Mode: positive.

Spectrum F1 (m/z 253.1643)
<82.1063, 6>
<87.0440, 8> C4H7O2+
<89.0597, 100> C4H9O2+
<99.0442, 6> C5H7O2+
<115.1467, 5>
<133.0859, 28> C6H13O3+
<177.0898, 6>
<195.1224, 10> C8H19O5+ loss of C3H6O
<253.1634, 15> precursor
Identity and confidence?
Likely formula C11H24O6 ([M+H]+, ion C11H25O6+). Estimated probability 0.99. Retention time: 1.8 min.

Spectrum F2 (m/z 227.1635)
<79.0543, 3>
<81.0699, 4> C6H9+
<83.0492, 4>
<93.0698, 8> C7H9+
<95.0489, 4> C6H7O+
<97.0646, 9> C6H9O+
<97.1242, 3>
<99.0440, 8> C5H7O2+
<101.0238, 4>
<107.0853, 8> C8H11+
<109.0645, 7> C7H9O+
<109.1012, 4>
<111.0437, 7> C6H7O2+
<111.0799, 6> C7H11O+
<121.1016, 7> C9H13+
<123.0806, 12> C8H11O+
<125.0594, 8> C7H9O2+
<125.0961, 100> C8H13O+
<137.0589, 5>
<137.0961, 4>
<149.0598, 5>
<149.0956, 6> C10H13O+ loss of C3H10O2
<151.0750, 4>
<151.1118, 10> C10H15O+ loss of C3H8O2
<153.0548, 6>
<167.0702, 30>
<167.1063, 5> C10H15O2+ loss of C3H8O
<177.0543, 4>
<181.0494, 7>
<181.0856, 10>
<185.1279, 5>
<191.1065, 7>
<209.0802, 7>
<209.1169, 8>
<209.1532, 8> C13H21O2+ loss of H2O
<220.9766, 3>
Best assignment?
Likely formula C13H22O3 ([M+H]+, ion C13H23O3+). Estimated probability 0.95. Retention time: 1.8 min.

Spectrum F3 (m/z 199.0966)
<79.0544, 9> C6H7+
<81.0701, 13> C6H9+
<83.0492, 8> C5H7O+
<91.0541, 10> C7H7+
<93.0700, 57> C7H9+
<95.0492, 100> C6H7O+
<97.0648, 38> C6H9O+
<99.0441, 83> C5H7O2+
<107.0855, 23> C8H11+ loss of C2H4O4
<109.0648, 24> C7H9O+ loss of C3H6O3
<109.1013, 7> C8H13+ loss of C2H2O4
<111.0440, 8> C6H7O2+ loss of C4H8O2
<111.0803, 49> C7H11O+ loss of C3H4O3
<117.0699, 8> C9H9+ loss of CH6O4
<121.0646, 13> C8H9O+ loss of C2H6O3
<121.1012, 9> C9H13+ loss of CH2O4
<123.0441, 17> C7H7O2+ loss of C3H8O2
<123.0808, 8> C8H11O+ loss of C2H4O3
<125.0959, 6> C8H13O+ loss of C2H2O3
<135.0805, 60> C9H11O+ loss of CH2O2 + H2O
<137.0234, 17> C7H5O3+ loss of C3H10O
<137.0595, 23> C8H9O2+ loss of C2H6O2
<139.0755, 53> C8H11O2+ loss of C2H4O2
<140.0469, 51> C7H8O3+•
<141.0546, 18> C7H9O3+ loss of C3H6O
<145.1011, 9>
<151.1128, 6>
<153.0910, 33> C9H13O2+ loss of CH2O2
<153.1273, 6>
<155.0704, 17> C8H11O3+ loss of C2H4O
<157.0864, 6> C8H13O3+ loss of C2H2O
<163.0754, 37> C10H11O2+ loss of 2 H2O
<163.1114, 9>
<181.0861, 56> C10H13O3+ loss of H2O
<181.1224, 11>
<199.0963, 88> precursor
What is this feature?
Likely formula C10H14O4 ([M+H]+, ion C10H15O4+). Estimated probability 0.85. Retention time: 1.9 min.

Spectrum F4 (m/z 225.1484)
<81.0700, 18> C6H9+
<83.0493, 17> C5H7O+
<93.0702, 12> C7H9+
<95.0492, 50> C6H7O+
<95.0856, 16> C7H11+
<97.0648, 13> C6H9O+
<99.0443, 38> C5H7O2+
<105.0696, 14> C8H9+
<107.0855, 33> C8H11+
<109.0648, 32> C7H9O+
<109.1012, 17> C8H13+
<111.0801, 23> C7H11O+
<119.0856, 23> C9H11+
<121.0651, 13> C8H9O+
<121.1012, 18> C9H13+
<123.0804, 28> C8H11O+
<125.0598, 19> C7H9O2+
<125.0961, 16> C8H13O+
<135.0805, 28> C9H11O+ loss of C4H10O2
<137.0962, 27> C9H13O+ loss of C4H8O2
<139.0756, 24> C8H11O2+ loss of C5H10O
<147.0807, 13> C10H11O+ loss of C3H10O2
<147.1166, 20> C11H15+ loss of C2H6O3
<149.0959, 46> C10H13O+ loss of C3H8O2
<161.0963, 12> C11H13O+ loss of C2H8O2
<165.0914, 23> C10H13O2+ loss of C3H8O
<165.1276, 12> C11H17O+ loss of C2H4O2
<167.0701, 21> C9H11O3+ loss of C4H10
<167.1070, 15> C10H15O2+ loss of C3H6O
<179.1069, 19> C11H15O2+ loss of C2H6O
<179.1431, 21> C12H19O+ loss of CH2O2
<189.1268, 23> C13H17O+ loss of 2 H2O
<193.0489, 11>
<207.1014, 32>
<207.1381, 100> C13H19O2+ loss of H2O
<225.1445, 32>
Best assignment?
Likely formula C13H20O3 ([M+H]+, ion C13H21O3+). Estimated probability 0.89. Retention time: 2.0 min.

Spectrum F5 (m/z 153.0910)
<79.0544, 5> C6H7+ loss of C3H6O2
<81.0701, 3>
<91.0542, 3>
<93.0699, 20> C7H9+ loss of C2H4O2
<95.0492, 100> C6H7O+ loss of C3H6O
<107.0492, 2>
<107.0855, 17> C8H11+ loss of CH2O2
<109.0647, 3>
<110.0362, 8>
<111.0441, 3>
<111.0804, 9> C7H11O+ loss of C2H2O
<125.0597, 19> C7H9O2+ loss of C2H4
<135.0804, 21> C9H11O+ loss of H2O
<153.0910, 18> precursor
Annotation?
Composition C9H13O2+; not identified further. Estimated probability 1.00. Retention time: 2.0 min.

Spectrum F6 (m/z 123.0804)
<79.0544, 11> C6H7+ loss of C2H4O
<81.0336, 5> C5H5O+ loss of C3H6
<81.0700, 26> C6H9+ loss of C2H2O
<91.0543, 1>
<93.0699, 11> C7H9+ loss of CH2O
<95.0492, 15> C6H7O+ loss of C2H4
<95.0855, 49> C7H11+ loss of CO
<100.0243, 1>
<105.0699, 6> C8H9+ loss of H2O
<108.0570, 2>
<123.0804, 100> precursor
Annotation?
Composition C8H11O+; not identified further. Estimated probability 1.00. Retention time: 2.0 min.

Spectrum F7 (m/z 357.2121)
<81.0700, 3>
<83.0493, 100> C5H7O+
<85.0648, 3>
<87.0441, 13> C4H7O2+
<89.0597, 30> C4H9O2+
<101.0597, 6> C5H9O2+
<109.0648, 5> C7H9O+
<113.0596, 2>
<115.0753, 6> C6H11O2+
<127.0753, 50> C7H11O2+
<133.0859, 15> C6H13O3+
<145.0859, 4> C7H13O3+
<159.1015, 2>
<171.1015, 6> C9H15O3+
<195.1225, 2>
<251.1492, 3>
<339.2015, 5> C15H31O8+ loss of H2O
<357.2124, 12> precursor
Best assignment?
Likely formula C15H32O9 ([M+H]+, ion C15H33O9+). Likely class: Organooxygen compounds. Estimated probability 0.99. Retention time: 2.1 min.

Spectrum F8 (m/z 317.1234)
<81.0336, 17> C5H5O+
<87.0442, 8> C4H7O2+
<91.0388, 5> C3H7O3+
<97.0283, 10> C5H5O2+
<102.0916, 4>
<139.0755, 5> C8H11O2+
<152.0467, 5>
<153.0548, 15> C8H9O3+
<166.0624, 7>
<167.0702, 39> C9H11O3+
<170.0572, 20> C8H10O4+•
<178.0626, 25> C10H10O3+•
<181.0859, 18> C10H13O3+
<182.0572, 42> C9H10O4+•
<185.0807, 24> C9H13O4+
<191.0703, 6> C11H11O3+
<192.0779, 9>
<194.0573, 100> C10H10O4+•
<195.0648, 7> C10H11O4+
<197.0807, 78> C10H13O4+
<203.0700, 7> C12H11O3+
<204.0783, 6>
<208.0729, 8>
<209.0807, 57> C11H13O4+
<219.1014, 8> C13H15O3+ loss of CH6O5
<220.0734, 10> C12H12O4+•
<221.0816, 11> C12H13O4+ loss of C2H8O4
<223.0967, 8> C12H15O4+ loss of C2H6O4
<227.0917, 11> C11H15O5+ loss of C3H6O3
<235.0971, 17> C13H15O4+ loss of CH6O4
<236.0671, 6>
<251.0906, 14> C13H15O5+ loss of CH6O3
<253.1069, 4>
<263.0913, 34> C14H15O5+ loss of 3 H2O
<281.1033, 15> C14H17O6+ loss of 2 H2O
<317.1205, 31> precursor
What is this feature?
Likely formula C14H20O8 ([M+H]+, ion C14H21O8+). Estimated probability 0.97. Retention time: 2.1 min.

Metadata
Organism listed for the study: Homo sapiens
MS platform: Q Exactive
Study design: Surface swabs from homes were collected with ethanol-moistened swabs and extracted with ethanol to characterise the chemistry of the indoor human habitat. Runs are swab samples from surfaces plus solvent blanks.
Setting: house
Extract: ethanol
Material: surface swab
Study: Homechem LCMS data
Tags: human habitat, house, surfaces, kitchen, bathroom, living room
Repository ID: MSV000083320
